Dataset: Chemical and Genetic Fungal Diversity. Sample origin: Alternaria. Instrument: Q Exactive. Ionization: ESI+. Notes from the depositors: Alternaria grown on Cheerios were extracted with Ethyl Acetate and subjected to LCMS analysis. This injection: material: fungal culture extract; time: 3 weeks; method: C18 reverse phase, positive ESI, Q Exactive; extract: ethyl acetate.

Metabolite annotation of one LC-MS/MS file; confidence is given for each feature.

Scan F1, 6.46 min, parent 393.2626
81.0698=21.36 [C6H9+]
95.0854=20.84 [C7H11+]
107.0853=35.21 [C8H11+]
121.1010=25.49 [C9H13+]
123.1166=21.23 [C9H15+]
133.1010=30.20 [C10H13+]
149.1322=27.71 [C11H17+]
163.1478=100.00 [C12H19+]
189.1635=44.29 [C14H21+]
393.2628=22.27 [C23H37O5+ precursor]
Interpretation: Formula only (level 4): ion C23H37O5+; adduct uncertain.

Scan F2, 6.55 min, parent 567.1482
217.0854=18.80 [C13H13O3+]
219.0647=100.00 [C12H11O4+]
243.0646=62.01 [C14H11O4+]
245.0803=16.03 [C14H13O4+]
261.0753=19.02 [C14H13O5+]
270.0517=17.60 [C15H10O5+•]
271.0594=44.80 [C15H11O5+]
279.0856=32.01 [C14H15O6+]
289.0698=29.13 [C15H13O6+]
549.1382=34.94 [C29H25O11+ (loss of H2O)]
Interpretation: Ion C29H27O12+, likely [M+H]+ of C29H26O12; structure open.

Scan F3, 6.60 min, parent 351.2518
57.0337=17.82
71.0855=91.31 [C5H11+]
81.0698=27.17 [C6H9+]
93.0697=17.86 [C7H9+]
95.0853=32.50 [C7H11+]
99.0803=100.00 [C6H11O+]
109.1010=19.23 [C8H13+]
121.1010=19.25 [C9H13+]
333.2409=19.17 [C21H33O3+ (loss of H2O)]
351.2511=66.21 [C21H35O4+ precursor]
Interpretation: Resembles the [M+H]+ spectrum of FA 18:3;O (m/z 295.2268); the precursor differs by +C3H4O. So [M+H]+ of C21H34O4. Treat the relationship as a lead only.

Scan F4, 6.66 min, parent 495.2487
107.0489=5.52 [C7H7O+]
135.0802=58.15 [C9H11O+]
136.0839=3.80
173.0957=12.74 [C12H13O+]
227.0829=100.00 [C12H16ClO2+]
228.0862=6.34
354.0620=12.54
355.0698=7.63
359.1393=6.81
455.1191=4.25
Interpretation: Ion C27H40ClO6+, likely [M+H]+ of C27H39ClO6; structure open.
Chance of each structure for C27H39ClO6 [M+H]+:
  CCCCOCCOCC(O)COc1ccc(C(C)(C)c2ccc(OCC(O)CCl)cc2)cc1 (in silico): 22%
  not listed: 78%

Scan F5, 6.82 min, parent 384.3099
69.0699=23.95 [C5H9+]
81.0698=39.58 [C6H9+]
95.0854=100.00 [C7H11+]
97.1010=22.86 [C7H13+]
109.1010=33.40 [C8H13+]
121.1010=20.78 [C9H13+]
123.1166=21.17 [C9H15+]
135.1166=24.34 [C10H15+]
141.0908=48.95 [C8H13O2+]
191.1792=30.83 [C14H23+]
Interpretation: Ion formula C22H42NO4+; adduct and structure open.

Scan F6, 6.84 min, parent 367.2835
55.0545=20.04 [C4H7+]
69.0699=25.37 [C5H9+]
81.0698=22.35 [C6H9+]
85.0646=21.09 [C5H9O+]
95.0854=100.00 [C7H11+]
109.1010=25.17 [C8H13+]
121.1009=17.91 [C9H13+]
135.1166=28.12 [C10H15+]
141.0908=44.75 [C8H13O2+]
191.1791=35.35
Interpretation: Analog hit: MG 16:1 | [M+H-H2O]+ | delta +56.0262 | +C3H4O. Ion formula C22H39O4+. Treat the relationship as a lead only.

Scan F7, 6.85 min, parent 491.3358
69.0699=16.54 [C5H9+]
107.0854=21.77 [C8H11+]
119.0854=12.38 [C9H11+]
133.1010=17.29 [C10H13+]
147.1165=46.12 [C11H15+]
281.1895=18.79
299.1999=100.00 [C20H27O2+]
331.2260=54.59 [C21H31O3+]
415.2835=13.56 [C26H39O4+ (loss of C3H8O2)]
473.3289=36.38
Interpretation: Ion formula C29H47O6+; adduct and structure open.

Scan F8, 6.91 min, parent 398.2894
69.0698=70.07 [C5H9+]
81.0698=100.00 [C6H9+]
95.0854=97.66 [C7H11+]
97.1011=48.27 [C7H13+]
109.1010=85.50 [C8H13+]
113.0595=62.60 [C6H9O2+]
121.1009=56.05 [C9H13+]
123.1166=48.02 [C9H15+]
135.1166=60.45 [C10H15+]
191.1792=89.06 [C14H23+]
Interpretation: Ion formula C22H40NO5+; adduct and structure open.

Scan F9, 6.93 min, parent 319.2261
95.0853=3.82 [C7H11+]
97.0647=2.95 [C6H9O+]
109.0645=3.96 [C7H9O+]
123.0802=2.97 [C8H11O+]
135.0802=27.15 [C9H11O+]
149.0958=3.63 [C10H13O+]
177.1271=37.26 [C12H17O+]
191.1427=4.23 [C13H19O+]
263.1637=8.14 [C16H23O3+ (loss of C4H8)]
319.2259=100.00 [C20H31O3+ precursor]
Interpretation: Ion formula C20H31O3+; adduct and structure open.

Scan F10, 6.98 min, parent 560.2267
89.0596=6.62
135.1166=3.42
282.0756=6.29 [C16H12NO4+]
324.0859=58.15 [C18H14NO5+]
325.0891=5.75
368.0759=3.62
541.2051=9.25
542.2161=100.00 [C32H32NO7+ (loss of H2O)]
543.2195=17.60
560.2260=79.69 [C32H34NO8+ precursor]
Interpretation: Best formula C32H33NO8 as [M+H]+; not identified further.

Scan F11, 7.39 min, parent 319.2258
69.0698=4.83 [C5H9+]
89.0595=4.90
95.0854=3.27 [C7H11+]
97.0646=3.19 [C6H9O+]
109.0646=3.09 [C7H9O+]
135.0802=22.56 [C9H11O+]
177.1271=41.82 [C12H17O+]
191.1426=3.36 [C13H19O+]
263.1635=3.73 [C16H23O3+ (loss of C4H8)]
319.2260=100.00 [C20H31O3+ precursor]
Interpretation: Ion C20H31O3+, likely [M+H]+ of C20H30O3; structure open.

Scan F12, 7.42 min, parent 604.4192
60.0446=100.00 [C2H6NO+]
89.0596=8.09
95.0853=5.62 [C7H11+]
133.0858=5.57
264.2680=4.97 [C18H34N+]
282.2786=20.74 [C18H36NO+]
300.2891=16.85 [C18H38NO2+]
328.2844=5.05 [C19H38NO3+]
586.4083=9.52 [C35H56NO6+ (loss of H2O)]
604.4202=85.94 [C35H58NO7+ precursor]
Interpretation: Tentative composition C35H58NO7+.

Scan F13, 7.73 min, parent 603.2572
119.0853=18.88 [C9H11+]
133.1010=16.16 [C10H13+]
147.1165=27.27 [C11H15+]
189.1634=24.55 [C14H21+]
203.1791=62.89 [C15H23+]
274.0465=18.09 [C14H10O6+•]
275.0544=100.00 [C14H11O6+]
355.0805=25.83 [C19H15O7+]
401.0857=90.87 [C20H17O9+]
603.2552=58.40 [C35H39O9+ precursor]
Interpretation: Formula C35H38O9 ([M+H]+), rings plus double bonds: 17. No structure assigned.

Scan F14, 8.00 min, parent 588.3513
60.0446=42.21 [C2H6NO+]
271.0594=20.01 [C15H11O5+]
287.0787=9.49 [C15H13NO5+•]
288.0859=17.11 [C15H14NO5+]
312.0864=11.13 [C17H14NO5+]
314.1019=23.00 [C17H16NO5+]
330.0964=13.51 [C17H16NO6+]
332.1120=20.13 [C17H18NO6+]
570.3405=12.96 [C33H48NO7+ (loss of H2O)]
588.3511=100.00 [C33H50NO8+ precursor]
Interpretation: Tentative composition C33H50NO8+.

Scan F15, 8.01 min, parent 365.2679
69.0699=12.84 [C5H9+]
95.0854=19.47 [C7H11+]
135.0802=16.80 [C9H11O+]
177.1271=17.83 [C12H17O+]
189.1637=12.12 [C14H21+]
198.1122=37.74
325.1406=12.88
329.2103=17.19
333.2417=100.00 [C21H33O3+ (loss of CH4O)]
334.2446=14.07
Interpretation: Ion C22H37O4+, likely [M+H]+ of C22H36O4; structure open.

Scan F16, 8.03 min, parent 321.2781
57.0701=69.06 [C4H9+]
71.0855=100.00 [C5H11+]
97.1011=77.04 [C7H13+]
107.0854=73.16 [C8H11+]
149.1322=57.15 [C11H17+]
163.1478=67.24 [C12H19+]
179.1427=59.15 [C12H19O+]
189.1635=68.55 [C14H21+]
219.2103=89.40 [C16H27+]
303.2672=71.79 [C21H35O+ (loss of H2O)]
Interpretation: Ion formula C21H37O2+; adduct and structure open.

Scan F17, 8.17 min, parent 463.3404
161.1322=32.23 [C12H17+]
171.1376=14.03 [C10H19O2+]
253.1946=78.27 [C19H25+]
271.2051=40.06 [C19H27O+]
285.2207=100.00 [C20H29O+]
303.2311=87.26 [C20H31O2+]
355.2235=15.22
387.2887=13.59 [C25H39O3+ (loss of C3H8O2)]
445.3302=54.39 [C28H45O4+ (loss of H2O)]
463.3404=38.38 [C28H47O5+ precursor]
Interpretation: Ion formula C28H47O5+; adduct and structure open.

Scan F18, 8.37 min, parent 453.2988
69.0698=9.04 [C5H9+]
97.0647=30.74 [C6H9O+]
109.0646=12.06 [C7H9O+]
173.1322=10.04 [C13H17+]
175.1477=4.10 [C13H19+]
269.1896=13.92 [C19H25O+]
299.2360=3.61
395.2930=5.36 [C27H39O2+ (loss of C2H2O2)]
413.3042=100.00
453.2984=6.60 [C29H41O4+ precursor]
Interpretation: Tentative composition C29H41O4+.

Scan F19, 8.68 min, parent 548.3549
69.0698=5.17 [C5H9+]
81.0698=4.28 [C6H9+]
83.0853=4.40 [C6H11+]
192.0628=100.00 [C8H11NNaO3+]
193.0664=4.10
210.0732=31.01 [C8H13NNaO4+]
339.2882=12.15 [C21H39O3+]
379.2804=10.17 [C21H40NaO4+]
447.2710=6.90 [C24H40NaO6+]
548.3548=30.20 [C29H51NNaO7+ precursor]
Interpretation: Ion C29H51NNaO7+, likely [M+Na]+ of C29H51NO7; structure open.

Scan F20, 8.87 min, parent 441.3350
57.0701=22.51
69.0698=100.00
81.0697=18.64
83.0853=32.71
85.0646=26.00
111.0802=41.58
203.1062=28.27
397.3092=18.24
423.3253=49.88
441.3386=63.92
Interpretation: Unassigned.

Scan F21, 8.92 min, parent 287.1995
69.0334=6.83 [C4H5O+]
109.1010=8.34 [C8H13+]
113.0594=100.00 [C6H9O2+]
165.0543=13.79
173.0957=6.13 [C12H13O+]
191.1062=11.76 [C12H15O2+ (loss of C7H12)]
229.1581=38.11 [C16H21O+ (loss of C3H6O)]
269.1893=16.53 [C19H25O+ (loss of H2O)]
270.0755=5.78
287.2001=46.66 [C19H27O2+ precursor]
Interpretation: Ion formula C19H27O2+; adduct and structure open.

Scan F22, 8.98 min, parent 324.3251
57.0700=16.27 [C4H9+]
62.0602=100.00 [C2H8NO+]
69.0698=26.88 [C5H9+]
81.0697=20.23 [C6H9+]
83.0853=24.43 [C6H11+]
95.0854=27.44 [C7H11+]
97.1010=26.25 [C7H13+]
109.1009=17.20 [C8H13+]
284.2936=29.88 [C18H38NO+ (loss of C3H4)]
324.3255=35.60 [C21H42NO+ precursor]
Interpretation: Ion formula C21H42NO+; adduct and structure open.

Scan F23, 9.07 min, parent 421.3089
57.0701=16.41 [C4H9+]
69.0698=100.00 [C5H9+]
83.0853=29.22 [C6H11+]
173.0956=26.32 [C12H13O+]
211.1112=11.86 [C15H15O+]
237.1268=16.70 [C17H17O+]
249.1267=13.68 [C18H17O+]
263.1424=43.46 [C19H19O+]
264.1500=60.01 [C19H20O+•]
265.1573=30.66 [C19H21O+]
Interpretation: Tentative composition C29H41O2+.

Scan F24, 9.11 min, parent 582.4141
69.0698=27.44 [C5H9+]
81.0697=25.39 [C6H9+]
83.0853=17.50 [C6H11+]
86.0598=59.96 [C4H8NO+]
95.0853=31.88 [C7H11+]
109.1010=16.60 [C8H13+]
133.1009=14.94 [C10H13+]
288.1587=20.15 [C17H22NO3+]
294.2784=100.00 [C19H36NO+]
582.4145=53.12 [C36H56NO5+ precursor]
Interpretation: Tentative composition C36H56NO5+.

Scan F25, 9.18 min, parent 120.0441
65.0386=6.26 [C5H5+ (loss of C2HNO)]
91.0540=2.30
92.0493=60.01 [C6H6N+ (loss of CO)]
93.0696=2.64
120.0442=100.00 [C7H6NO+ precursor]
Interpretation: Ion formula C7H6NO+; adduct and structure open.

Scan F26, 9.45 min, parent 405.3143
57.0700=23.47 [C4H9+]
69.0698=100.00 [C5H9+]
81.0697=16.06 [C6H9+]
83.0853=32.69 [C6H11+]
95.0854=15.73 [C7H11+]
107.0853=18.18 [C8H11+]
193.1005=20.36 [C15H13+]
221.1322=15.33 [C17H17+]
249.1634=16.87 [C19H21+]
373.2874=28.22 [C28H37+ (loss of CH4O)]
Interpretation: Tentative composition C29H41O+. This ion alone may not settle the call.

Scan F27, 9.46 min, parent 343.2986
81.0697=33.11 [C6H9+]
95.0853=22.39 [C7H11+]
107.0853=25.24 [C8H11+]
109.1010=25.49 [C8H13+]
121.1007=11.98 [C9H13+]
135.1166=12.12 [C10H15+]
137.1322=96.14 [C10H17+]
163.1478=34.59 [C12H19+]
191.1426=94.34 [C13H19O+]
343.2986=100.00 [C24H39O+ precursor]
Interpretation: Ion formula C24H39O+; adduct and structure open.

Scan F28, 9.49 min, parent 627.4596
81.0698=25.17 [C6H9+]
95.0854=26.61 [C7H11+]
109.1010=74.85 [C8H13+]
119.0854=48.12 [C9H11+]
123.0438=34.33 [C7H7O2+]
147.1167=31.23 [C11H15+]
189.1636=46.19 [C14H21+]
311.1996=34.13 [C21H27O2+]
329.2104=100.00 [C21H29O3+]
347.2208=38.67 [C21H31O4+]
Interpretation: Tentative composition C39H63O6+.

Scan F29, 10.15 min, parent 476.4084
57.0701=19.25 [C4H9+]
69.0699=10.69 [C5H9+]
71.0853=13.27 [C5H11+]
81.0697=11.61 [C6H9+]
151.0750=19.02 [C9H11O2+]
167.0700=100.00 [C9H11O3+]
193.0853=11.87 [C11H13O3+]
207.1012=15.71 [C12H15O3+]
431.3509=94.87 [C28H47O3+ (loss of C2H7N)]
432.3534=14.11
Interpretation: Formula C30H53NO3 ([M+H]+), rings plus double bonds: 5. No structure assigned.

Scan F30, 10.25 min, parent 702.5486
67.0542=46.41 [C5H7+]
71.0491=49.00 [C4H7O+]
95.0854=18.04 [C7H11+]
109.1010=100.00 [C8H13+]
119.0853=16.82 [C9H11+]
137.0959=18.05 [C9H13O+]
173.1170=20.98 [C9H17O3+]
397.2574=94.09
467.3719=55.13 [C28H51O5+]
481.3880=41.11 [C29H53O5+]
Interpretation: Ion C39H76NO9+, likely [M+NH4]+ of C39H72O9; structure open.

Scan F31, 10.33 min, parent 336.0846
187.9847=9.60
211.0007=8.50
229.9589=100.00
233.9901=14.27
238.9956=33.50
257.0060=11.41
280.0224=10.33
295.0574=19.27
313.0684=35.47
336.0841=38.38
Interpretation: No confident match or formula.

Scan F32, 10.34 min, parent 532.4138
57.0701=11.76 [C4H9+]
69.0698=45.36 [C5H9+]
83.0853=13.13 [C6H11+]
156.1015=24.41 [C8H14NO2+]
157.1006=14.15 [C12H13+]
236.1645=15.01 [C14H22NO2+]
312.1943=13.00 [C20H26NO2+]
377.3189=12.49 [C28H41+]
408.2885=20.89 [C27H38NO2+]
532.4135=100.00 [C36H54NO2+ precursor]
Interpretation: The ion is best explained as C36H54NO2+.

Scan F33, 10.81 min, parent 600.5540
60.0445=97.61 [C2H6NO+]
81.0697=20.90 [C6H9+]
109.1010=16.27 [C8H13+]
264.2680=49.83 [C18H34N+]
265.2500=16.16
282.2785=100.00 [C18H36NO+]
300.2885=40.62 [C18H38NO2+]
564.5336=21.55 [C36H70NO3+ (loss of 2 H2O)]
582.5437=88.62 [C36H72NO4+ (loss of H2O)]
583.5440=16.60
Interpretation: Ion C36H74NO5+, likely [M+H]+ of C36H73NO5; structure open.

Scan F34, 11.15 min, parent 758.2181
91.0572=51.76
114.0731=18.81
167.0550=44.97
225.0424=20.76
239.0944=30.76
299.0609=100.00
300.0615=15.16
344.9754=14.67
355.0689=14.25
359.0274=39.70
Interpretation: No annotation.

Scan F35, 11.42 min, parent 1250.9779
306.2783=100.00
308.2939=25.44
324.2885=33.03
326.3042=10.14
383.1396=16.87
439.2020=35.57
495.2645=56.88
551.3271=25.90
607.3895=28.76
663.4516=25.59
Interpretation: Unknown.

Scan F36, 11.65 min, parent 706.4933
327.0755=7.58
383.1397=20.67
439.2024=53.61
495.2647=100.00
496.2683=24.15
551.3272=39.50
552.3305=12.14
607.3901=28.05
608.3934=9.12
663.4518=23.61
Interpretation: No annotation.

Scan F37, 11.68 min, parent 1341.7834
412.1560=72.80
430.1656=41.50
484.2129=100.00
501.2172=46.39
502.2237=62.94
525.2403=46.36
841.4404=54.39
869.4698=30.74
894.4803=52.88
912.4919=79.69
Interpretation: Unknown.

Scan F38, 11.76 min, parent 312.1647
57.0699=3.79
73.0283=100.00 [C3H5O2+]
89.0596=37.11 [C4H9O2+]
95.0855=4.34 [C7H11+]
133.0854=20.54 [C6H13O3+]
239.1481=34.33 [C10H23O6+ (loss of C2H3NO2)]
267.1438=3.16
293.2102=6.01
Interpretation: Ion C12H26NO8+, likely [M+NH4]+ of C12H22O8; structure open.
Chance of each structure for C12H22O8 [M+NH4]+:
  O=COCCOCCOCCOCCOCCOC=O (in silico): 16%
  O=C(O)CCOCCOCCOCCOCCC(=O)O: 5%
  not listed: 79%
